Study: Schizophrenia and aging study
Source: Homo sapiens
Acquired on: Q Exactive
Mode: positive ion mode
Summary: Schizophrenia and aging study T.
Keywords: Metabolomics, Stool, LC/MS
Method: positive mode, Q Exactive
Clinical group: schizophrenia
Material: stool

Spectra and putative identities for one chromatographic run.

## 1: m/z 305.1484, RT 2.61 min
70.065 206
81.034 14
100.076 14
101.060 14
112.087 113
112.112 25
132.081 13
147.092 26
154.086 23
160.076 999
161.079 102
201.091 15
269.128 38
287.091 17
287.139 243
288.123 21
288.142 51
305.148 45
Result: C16H21N2O4+; most likely C16H20N2O4 as [M+H]+. No structure assigned. Likely class: Indoles and derivatives.
Ranked candidates for C16H20N2O4 [M+H]+: O=C(O)CCCCC(=O)NCCc1c[nH]c2ccc(O)cc12 (in silico), p=0.20 | none of these, p=0.80
Peak formulas, by exact mass: 70.065 C4H8N+ | 160.076 C10H10NO+ | 287.139 C16H19N2O3+ loss of H2O | 305.148 C16H21N2O4+ precursor

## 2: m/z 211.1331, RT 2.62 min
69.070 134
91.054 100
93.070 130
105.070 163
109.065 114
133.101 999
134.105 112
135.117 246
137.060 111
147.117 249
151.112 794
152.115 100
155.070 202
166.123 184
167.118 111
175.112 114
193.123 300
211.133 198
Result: Tentative: Jasmonic acid (C12H18O3, [M+H]+), CCC=CCC1C(=O)CCC1CC(=O)O, or a close isomer.
Peak formulas, by exact mass: 69.070 C5H9+ | 91.054 C7H7+ | 93.070 C7H9+ | 105.070 C8H9+ | 109.065 C7H9O+ | 133.101 C10H13+ loss of C2H6O3 | 137.060 C8H9O2+ loss of C4H10O | 147.117 C11H15+ loss of CH2O2 + H2O | 151.112 C10H15O+ loss of C2H4O2 | 155.070 C8H11O3+ loss of C4H8 | 175.112 C12H15O+ loss of 2 H2O | 193.123 C12H17O2+ loss of H2O | 211.133 C12H19O3+ precursor

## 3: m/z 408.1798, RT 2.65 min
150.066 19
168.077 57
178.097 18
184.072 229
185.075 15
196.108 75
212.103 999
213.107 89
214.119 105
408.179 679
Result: Unknown.

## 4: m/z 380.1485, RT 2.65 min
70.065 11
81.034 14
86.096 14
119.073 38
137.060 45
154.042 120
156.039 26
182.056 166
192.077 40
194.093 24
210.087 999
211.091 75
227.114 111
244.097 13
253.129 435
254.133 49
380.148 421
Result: Not annotated.

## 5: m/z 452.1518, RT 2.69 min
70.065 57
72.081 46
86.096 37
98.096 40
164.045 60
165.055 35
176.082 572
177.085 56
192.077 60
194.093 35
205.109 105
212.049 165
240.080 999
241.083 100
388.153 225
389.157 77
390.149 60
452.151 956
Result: Unassigned.

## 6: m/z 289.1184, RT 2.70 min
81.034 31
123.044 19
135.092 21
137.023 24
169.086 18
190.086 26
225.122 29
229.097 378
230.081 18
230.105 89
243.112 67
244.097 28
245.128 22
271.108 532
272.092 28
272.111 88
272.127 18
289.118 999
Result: C15H17N2O4+; most likely C15H16N2O4 as [M+H]+. No structure assigned.
Peak formulas, by exact mass: 81.034 C5H5O+ | 137.023 C7H5O3+ | 190.086 C11H12NO2+ loss of C4H5NO2 | 229.097 C13H13N2O2+ loss of C2H4O2 | 230.105 C13H14N2O2+• | 243.112 C14H15N2O2+ loss of CH2O2 | 244.097 C14H14NO3+ loss of CH3NO | 245.128 C14H17N2O2+ loss of CO2 | 271.108 C15H15N2O3+ loss of H2O | 272.092 C15H14NO4+ loss of NH3 | 289.118 C15H17N2O4+ precursor

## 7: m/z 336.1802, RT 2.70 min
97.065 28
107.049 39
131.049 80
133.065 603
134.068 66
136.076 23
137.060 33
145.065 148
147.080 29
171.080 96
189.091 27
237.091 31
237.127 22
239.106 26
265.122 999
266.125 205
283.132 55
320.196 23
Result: C18H26NO5+; most likely C18H22O5 as [M+NH4]+. No structure assigned.
Peak formulas, by exact mass: 131.049 C9H7O+ | 133.065 C9H9O+ | 145.065 C10H9O+ | 171.080 C12H11O+ | 265.122 C18H17O2+ loss of H9NO3 | 283.132 C18H19O3+ loss of 2 H2O + NH3

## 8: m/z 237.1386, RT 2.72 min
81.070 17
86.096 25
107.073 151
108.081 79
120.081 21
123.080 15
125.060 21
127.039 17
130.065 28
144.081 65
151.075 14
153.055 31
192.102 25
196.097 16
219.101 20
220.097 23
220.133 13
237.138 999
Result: Ion formula C16H17N2+; adduct and structure open.
Peak formulas, by exact mass: 81.070 C6H9+ | 107.073 C7H9N+• | 108.081 C7H10N+ | 120.081 C8H10N+ | 130.065 C9H8N+ | 144.081 C10H10N+ loss of C6H7N | 237.138 C16H17N2+ precursor

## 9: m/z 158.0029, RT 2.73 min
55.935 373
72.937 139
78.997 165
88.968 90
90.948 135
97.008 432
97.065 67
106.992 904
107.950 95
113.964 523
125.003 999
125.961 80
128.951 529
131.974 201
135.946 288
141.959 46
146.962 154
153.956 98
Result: Not annotated.

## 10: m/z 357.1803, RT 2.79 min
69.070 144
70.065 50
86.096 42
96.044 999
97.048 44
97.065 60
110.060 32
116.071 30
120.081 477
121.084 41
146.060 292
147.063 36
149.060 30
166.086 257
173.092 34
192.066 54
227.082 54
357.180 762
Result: C20H25N2O4+; most likely C20H24N2O4 as [M+H]+. No structure assigned. Likely class: Carboxylic acids and derivatives.
Peak formulas, by exact mass: 69.070 C5H9+ | 70.065 C4H8N+ | 86.096 C5H12N+ | 96.044 C5H6NO+ | 97.065 C6H9O+ | 120.081 C8H10N+ | 146.060 C9H8NO+ | 166.086 C9H12NO2+ | 192.066 C10H10NO3+ | 227.082 C13H11N2O2+ | 357.180 C20H25N2O4+ precursor

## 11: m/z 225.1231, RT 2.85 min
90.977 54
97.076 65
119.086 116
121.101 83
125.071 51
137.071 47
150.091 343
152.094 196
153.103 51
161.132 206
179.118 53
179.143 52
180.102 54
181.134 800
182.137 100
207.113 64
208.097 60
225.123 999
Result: Ion formula C11H17N2O3+; adduct and structure open.
Peak formulas, by exact mass: 97.076 C5H9N2+ | 119.086 C9H11+ | 121.101 C9H13+ | 125.071 C6H9N2O+ | 137.071 C7H9N2O+ loss of C4H8O2 | 150.091 C9H12NO+ loss of C2H5NO2 | 152.094 C8H12N2O+• | 153.103 C8H13N2O+ loss of C3H4O2 | 179.118 C10H15N2O+ loss of CH2O2 | 180.102 C10H14NO2+ loss of CH3NO | 181.134 C10H17N2O+ loss of CO2 | 207.113 C11H15N2O2+ loss of H2O | 208.097 C11H14NO3+ loss of NH3 | 225.123 C11H17N2O3+ precursor

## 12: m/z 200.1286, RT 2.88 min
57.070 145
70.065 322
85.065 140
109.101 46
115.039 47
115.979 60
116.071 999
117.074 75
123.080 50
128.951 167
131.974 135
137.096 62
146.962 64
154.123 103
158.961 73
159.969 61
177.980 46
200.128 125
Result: C10H18NO3+; most likely C10H17NO3 as [M+H]+. No structure assigned. Likely class: Carboxylic acids and derivatives.
Ranked candidates for C10H17NO3 [M+H]+: 1-(3-methylbutanoyl)pyrrolidine-2-carboxylic acid, CC(C)CC(=O)N1CCCC1C(=O)O, p=0.07 | 1-pentanoylpyrrolidine-2-carboxylic acid, CCCCC(=O)N1CCCC1C(=O)O (in silico), p=0.04 | none of these, p=0.89
Peak formulas, by exact mass: 57.070 C4H9+ | 70.065 C4H8N+ | 85.065 C5H9O+ | 109.101 C8H13+ loss of C2H5NO3 | 115.039 C5H7O3+ loss of C5H11N | 116.071 C5H10NO2+ loss of C5H8O | 123.080 C8H11O+ loss of C2H7NO2 | 137.096 C9H13O+ loss of CH5NO2 | 154.123 C9H16NO+ loss of CH2O2 | 200.128 C10H18NO3+ precursor

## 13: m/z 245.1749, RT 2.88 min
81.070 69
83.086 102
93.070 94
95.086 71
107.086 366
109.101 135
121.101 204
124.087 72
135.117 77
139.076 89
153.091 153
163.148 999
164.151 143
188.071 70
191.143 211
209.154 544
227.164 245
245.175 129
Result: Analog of 3-hydroxylauric acid (CCCCCCCCCC(O)CC(=O)O); mass difference +27.9949, +CO. Likely C13H24O4, observed as [M+H]+. The scaffold is a hypothesis.
Peak formulas, by exact mass: 81.070 C6H9+ | 83.086 C6H11+ | 93.070 C7H9+ | 95.086 C7H11+ | 107.086 C8H11+ | 109.101 C8H13+ | 121.101 C9H13+ | 135.117 C10H15+ | 163.148 C12H19+ loss of CH6O4 | 191.143 C13H19O+ loss of 3 H2O | 209.154 C13H21O2+ loss of 2 H2O | 227.164 C13H23O3+ loss of H2O | 245.175 C13H25O4+ precursor

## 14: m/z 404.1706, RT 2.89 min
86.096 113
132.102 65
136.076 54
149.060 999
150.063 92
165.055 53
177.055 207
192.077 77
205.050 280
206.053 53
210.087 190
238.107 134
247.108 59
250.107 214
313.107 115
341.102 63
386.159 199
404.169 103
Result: Ion formula C21H26NO7+; adduct and structure open.
Peak formulas, by exact mass: 86.096 C5H12N+ | 132.102 C6H14NO2+ | 136.076 C8H10NO+ | 149.060 C9H9O2+ | 165.055 C9H9O3+ | 177.055 C10H9O3+ | 205.050 C11H9O4+ | 238.107 C12H16NO4+ | 250.107 C13H16NO4+ | 313.107 C18H17O5+ loss of C3H9NO2 | 341.102 C19H17O6+ loss of C2H9NO | 386.159 C21H24NO6+ loss of H2O | 404.169 C21H26NO7+ precursor

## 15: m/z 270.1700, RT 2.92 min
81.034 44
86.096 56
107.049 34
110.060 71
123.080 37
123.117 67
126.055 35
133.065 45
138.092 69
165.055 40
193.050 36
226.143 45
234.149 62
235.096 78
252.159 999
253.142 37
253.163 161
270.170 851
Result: Ion formula C14H24NO4+; adduct and structure open.
Peak formulas, by exact mass: 81.034 C5H5O+ | 86.096 C5H12N+ | 110.060 C6H8NO+ | 123.117 C9H15+ | 133.065 C9H9O+ | 138.092 C8H12NO+ | 226.143 C12H20NO3+ loss of C2H4O | 234.149 C14H20NO2+ loss of 2 H2O | 252.159 C14H22NO3+ loss of H2O | 270.170 C14H24NO4+ precursor

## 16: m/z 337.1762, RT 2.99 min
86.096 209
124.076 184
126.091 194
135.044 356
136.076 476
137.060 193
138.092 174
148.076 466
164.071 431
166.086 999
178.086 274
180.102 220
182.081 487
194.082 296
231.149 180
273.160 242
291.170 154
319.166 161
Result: C17H25N2O5+; most likely C17H24N2O5 as [M+H]+. No structure assigned.
Peak formulas, by exact mass: 86.096 C5H12N+ | 124.076 C7H10NO+ | 126.091 C7H12NO+ | 135.044 C8H7O2+ | 136.076 C8H10NO+ | 137.060 C8H9O2+ | 138.092 C8H12NO+ | 148.076 C9H10NO+ | 164.071 C9H10NO2+ | 166.086 C9H12NO2+ | 178.086 C10H12NO2+ | 180.102 C10H14NO2+ | 182.081 C9H12NO3+ | 194.082 C10H12NO3+ | 231.149 C14H19N2O+ | 273.160 C16H21N2O2+ loss of CH2O2 + H2O | 291.170 C16H23N2O3+ loss of CH2O2 | 319.166 C17H23N2O4+ loss of H2O

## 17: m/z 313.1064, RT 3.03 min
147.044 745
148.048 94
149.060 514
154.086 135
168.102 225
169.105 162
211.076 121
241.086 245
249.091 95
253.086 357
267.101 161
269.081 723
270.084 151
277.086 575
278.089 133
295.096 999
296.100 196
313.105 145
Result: Ion formula C18H17O5+; adduct and structure open.
Peak formulas, by exact mass: 147.044 C9H7O2+ | 149.060 C9H9O2+ | 211.076 C14H11O2+ | 241.086 C15H13O3+ loss of C3H4O2 | 249.091 C17H13O2+ loss of CH2O2 + H2O | 253.086 C16H13O3+ loss of C2H4O2 | 267.101 C17H15O3+ loss of CH2O2 | 269.081 C16H13O4+ loss of C2H4O | 277.086 C18H13O3+ loss of 2 H2O | 295.096 C18H15O4+ loss of H2O | 313.105 C18H17O5+ precursor

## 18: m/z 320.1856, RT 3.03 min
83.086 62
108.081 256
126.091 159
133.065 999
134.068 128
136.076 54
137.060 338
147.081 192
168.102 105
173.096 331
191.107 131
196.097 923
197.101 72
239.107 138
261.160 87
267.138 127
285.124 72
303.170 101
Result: Ion formula C18H26NO4+; adduct and structure open.
Peak formulas, by exact mass: 83.086 C6H11+ | 133.065 C9H9O+ | 137.060 C8H9O2+ | 147.081 C10H11O+ | 168.102 C9H14NO2+ | 173.096 C12H13O+ | 191.107 C12H15O2+ | 196.097 C10H14NO3+ | 239.107 C16H15O2+ loss of C2H11NO2 | 267.138 C18H19O2+ loss of 2 H2O + NH3

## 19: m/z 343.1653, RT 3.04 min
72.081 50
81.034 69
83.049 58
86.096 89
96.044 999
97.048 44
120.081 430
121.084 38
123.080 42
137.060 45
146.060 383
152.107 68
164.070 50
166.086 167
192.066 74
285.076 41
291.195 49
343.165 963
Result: C19H23N2O4+; most likely C19H22N2O4 as [M+H]+. No structure assigned.
Peak formulas, by exact mass: 72.081 C4H10N+ | 81.034 C5H5O+ | 83.049 C5H7O+ | 86.096 C5H12N+ | 96.044 C5H6NO+ | 120.081 C8H10N+ | 123.080 C8H11O+ | 137.060 C8H9O2+ | 146.060 C9H8NO+ | 152.107 C9H14NO+ | 164.070 C9H10NO2+ | 166.086 C9H12NO2+ | 192.066 C10H10NO3+ | 343.165 C19H23N2O4+ precursor

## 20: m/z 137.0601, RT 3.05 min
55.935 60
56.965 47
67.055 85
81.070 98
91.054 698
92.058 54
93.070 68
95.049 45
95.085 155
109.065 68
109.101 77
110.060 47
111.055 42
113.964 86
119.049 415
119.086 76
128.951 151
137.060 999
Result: C8H9O2+; most likely C8H8O2 as [M+H]+. No structure assigned.
Ranked candidates for C8H8O2 [M+H]+: Phenylacetic acid, O=C(O)Cc1ccccc1, p=0.16 | 2'-Hydroxyacetophenone, CC(=O)c1ccccc1O, p=0.05 | 3,4-Dihydroxystyrene, C=Cc1ccc(O)c(O)c1, p=0.04 | none of these, p=0.75
Peak formulas, by exact mass: 67.055 C5H7+ loss of C3H2O2 | 81.070 C6H9+ loss of C2O2 | 91.054 C7H7+ loss of CH2O2 | 93.070 C7H9+ loss of CO2 | 95.049 C6H7O+ loss of C2H2O | 109.065 C7H9O+ loss of CO | 119.049 C8H7O+ loss of H2O | 137.060 C8H9O2+ precursor

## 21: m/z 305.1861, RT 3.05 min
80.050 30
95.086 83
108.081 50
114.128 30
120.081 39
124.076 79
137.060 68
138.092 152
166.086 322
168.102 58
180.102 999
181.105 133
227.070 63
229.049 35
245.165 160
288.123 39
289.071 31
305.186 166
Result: Ion formula C17H25N2O3+; adduct and structure open.
Peak formulas, by exact mass: 95.086 C7H11+ | 108.081 C7H10N+ | 124.076 C7H10NO+ | 137.060 C8H9O2+ | 138.092 C8H12NO+ | 166.086 C9H12NO2+ | 168.102 C9H14NO2+ | 180.102 C10H14NO2+ | 245.165 C15H21N2O+ loss of C2H4O2 | 305.186 C17H25N2O3+ precursor

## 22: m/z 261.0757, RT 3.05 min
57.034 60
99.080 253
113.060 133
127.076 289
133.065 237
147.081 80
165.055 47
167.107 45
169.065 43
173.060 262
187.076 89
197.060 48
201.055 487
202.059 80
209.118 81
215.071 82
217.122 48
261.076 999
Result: Ion formula C14H13O5+; adduct and structure open.
Peak formulas, by exact mass: 57.034 C3H5O+ | 113.060 C6H9O2+ | 133.065 C9H9O+ | 147.081 C10H11O+ | 165.055 C9H9O3+ loss of C5H4O2 | 169.065 C12H9O+ loss of C2H4O4 | 173.060 C11H9O2+ loss of C3H4O3 | 187.076 C12H11O2+ loss of C2H2O3 | 197.060 C13H9O2+ loss of CH2O2 + H2O | 201.055 C12H9O3+ loss of C2H4O2 | 215.071 C13H11O3+ loss of CH2O2 | 261.076 C14H13O5+ precursor

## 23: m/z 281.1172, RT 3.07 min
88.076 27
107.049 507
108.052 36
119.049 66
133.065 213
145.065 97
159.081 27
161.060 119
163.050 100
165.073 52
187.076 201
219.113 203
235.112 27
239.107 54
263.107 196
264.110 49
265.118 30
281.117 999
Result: Ion formula C18H17O3+; adduct and structure open.
Peak formulas, by exact mass: 107.049 C7H7O+ | 119.049 C8H7O+ | 133.065 C9H9O+ | 145.065 C10H9O+ | 159.081 C11H11O+ | 161.060 C10H9O2+ | 187.076 C12H11O2+ loss of C6H6O | 235.112 C17H15O+ loss of CH2O2 | 239.107 C16H15O2+ loss of C2H2O | 263.107 C18H15O2+ loss of H2O | 281.117 C18H17O3+ precursor

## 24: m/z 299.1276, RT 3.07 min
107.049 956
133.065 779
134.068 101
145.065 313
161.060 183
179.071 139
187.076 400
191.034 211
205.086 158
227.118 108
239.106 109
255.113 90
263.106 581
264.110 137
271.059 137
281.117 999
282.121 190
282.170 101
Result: Level 3: C18H18O4 | [M+H]+ | Enterolactone or isomer | O=C1OCC(Cc2cccc(O)c2)C1Cc1cccc(O)c1.
Peak formulas, by exact mass: 107.049 C7H7O+ | 133.065 C9H9O+ | 145.065 C10H9O+ | 161.060 C10H9O2+ | 179.071 C10H11O3+ | 187.076 C12H11O2+ | 205.086 C12H13O3+ loss of C6H6O | 239.106 C16H15O2+ loss of C2H4O2 | 263.106 C18H15O2+ loss of 2 H2O | 281.117 C18H17O3+ loss of H2O

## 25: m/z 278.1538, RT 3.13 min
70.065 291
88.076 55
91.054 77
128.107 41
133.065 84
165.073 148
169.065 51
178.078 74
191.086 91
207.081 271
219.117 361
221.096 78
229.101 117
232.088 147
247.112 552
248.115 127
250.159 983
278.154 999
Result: Ion formula C19H20NO+; adduct and structure open. Likely class: Dibenzocycloheptenes.
Peak formulas, by exact mass: 70.065 C4H8N+ | 88.076 C4H10NO+ | 91.054 C7H7+ | 128.107 C7H14NO+ | 133.065 C9H9O+ | 169.065 C12H9O+ | 191.086 C15H11+ loss of C4H9NO | 207.081 C15H11O+ loss of C4H9N | 219.117 C17H15+ loss of C2H5NO | 221.096 C16H13O+ loss of C3H7N | 229.101 C18H13+ loss of CH7NO | 232.088 C17H12O+• | 247.112 C18H15O+ loss of CH5N | 250.159 C18H20N+ loss of CO | 278.154 C19H20NO+ precursor

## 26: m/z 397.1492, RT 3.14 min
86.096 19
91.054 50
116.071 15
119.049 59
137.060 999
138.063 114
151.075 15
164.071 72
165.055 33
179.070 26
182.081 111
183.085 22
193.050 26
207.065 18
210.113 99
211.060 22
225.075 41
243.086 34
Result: Ion formula C19H25O9+; adduct and structure open. Another ion of the same compound would help confirm this.
Peak formulas, by exact mass: 91.054 C7H7+ | 119.049 C8H7O+ | 137.060 C8H9O2+ | 225.075 C11H13O5+

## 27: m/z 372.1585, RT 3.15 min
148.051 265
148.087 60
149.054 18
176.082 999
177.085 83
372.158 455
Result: C19H22ClN5O, seen as [M+H]+; assigned to Trazodone, O=c1n(CCCN2CCN(c3cccc(Cl)c3)CC2)nc2ccccn12. Likely class: Diazinanes.
Ranked candidates for C19H22ClN5O [M+H]+: Trazodone, O=c1n(CCCN2CCN(c3cccc(Cl)c3)CC2)nc2ccccn12, p=1.00 | none of these, p=0.00
Peak formulas, by exact mass: 148.051 C7H6N3O+ | 148.087 C8H10N3+ | 176.082 C9H10N3O+ | 372.158 C19H23ClN5O+ precursor

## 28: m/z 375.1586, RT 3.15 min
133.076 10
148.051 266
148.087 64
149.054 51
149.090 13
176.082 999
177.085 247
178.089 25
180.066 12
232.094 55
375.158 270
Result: No confident match or formula.

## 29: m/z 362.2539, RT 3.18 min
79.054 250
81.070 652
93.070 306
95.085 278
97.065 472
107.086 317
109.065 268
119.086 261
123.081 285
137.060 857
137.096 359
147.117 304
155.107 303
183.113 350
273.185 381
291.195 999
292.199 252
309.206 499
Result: C18H36NO6+; most likely C18H32O6 as [M+NH4]+. No structure assigned.
Peak formulas, by exact mass: 79.054 C6H7+ | 81.070 C6H9+ | 93.070 C7H9+ | 95.085 C7H11+ | 97.065 C6H9O+ | 107.086 C8H11+ | 109.065 C7H9O+ | 119.086 C9H11+ | 123.081 C8H11O+ | 137.060 C8H9O2+ | 137.096 C9H13O+ | 147.117 C11H15+ | 155.107 C9H15O2+ | 273.185 C18H25O2+ loss of H11NO4 | 291.195 C18H27O3+ loss of H9NO3 | 309.206 C18H29O4+ loss of 2 H2O + NH3
